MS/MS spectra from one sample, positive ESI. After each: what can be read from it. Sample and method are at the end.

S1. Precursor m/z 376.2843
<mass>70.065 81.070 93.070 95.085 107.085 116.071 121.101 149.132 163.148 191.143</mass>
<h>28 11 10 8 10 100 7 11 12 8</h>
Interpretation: Level 3: related to FA 18:3 amide of norvaline, with -H2 (-2.0157 Da). Formula C23H37NO3, [M+H]+. Suggests two fewer hydrogens (one more ring or double bond). Treat the relationship as a lead only. Eluted at 300 s.
Peak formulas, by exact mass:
- 70.065 C4H8N+
- 81.070 C6H9+
- 93.070 C7H9+
- 95.085 C7H11+
- 107.085 C8H11+
- 116.071 C5H10NO2+
- 121.101 C9H13+
- 149.132 C11H17+
- 163.148 C12H19+

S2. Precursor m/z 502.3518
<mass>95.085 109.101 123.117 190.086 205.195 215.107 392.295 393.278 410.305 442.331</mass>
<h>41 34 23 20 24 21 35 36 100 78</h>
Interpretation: Composition C30H48NO5+; not identified further. Eluted at 300 s.
Peak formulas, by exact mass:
- 95.085 C7H11+
- 109.101 C8H13+
- 123.117 C9H15+
- 190.086 C11H12NO2+
- 205.195 C15H25+
- 215.107 C14H15O2+
- 392.295 C27H38NO+ (C3H10O4 lost)
- 393.278 C27H37O2+ (C3H11NO3 lost)
- 410.305 C27H40NO2+ (C3H8O3 lost)
- 442.331 C28H44NO3+ (C2H4O2 lost)

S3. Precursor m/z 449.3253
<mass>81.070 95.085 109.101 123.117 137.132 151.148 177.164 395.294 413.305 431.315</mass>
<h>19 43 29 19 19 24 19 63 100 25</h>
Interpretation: Composition C27H45O5+; not identified further. Eluted at 299 s.
Structure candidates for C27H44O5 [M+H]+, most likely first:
- 0.19 CCC1(C)CCCC2(C)C1CCC1(C)C2CC(O)C2(C)C(C(=O)O)C(C(C)=O)C(O)CC12 (in silico)
- 0.81 not listed
Peak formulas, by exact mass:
- 81.070 C6H9+
- 95.085 C7H11+
- 109.101 C8H13+
- 123.117 C9H15+
- 137.132 C10H17+
- 151.148 C11H19+
- 177.164 C13H21+
- 395.294 C27H39O2+ (3 H2O lost)
- 413.305 C27H41O3+ (2 H2O lost)
- 431.315 C27H43O4+ (H2O lost)

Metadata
Source given for the study: environmental samples
MS platform: Q Exactive
Preparation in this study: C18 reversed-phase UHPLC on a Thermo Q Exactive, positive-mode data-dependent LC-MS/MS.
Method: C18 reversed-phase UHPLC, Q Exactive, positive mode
Study: EMP 500 Metabolomics
Repository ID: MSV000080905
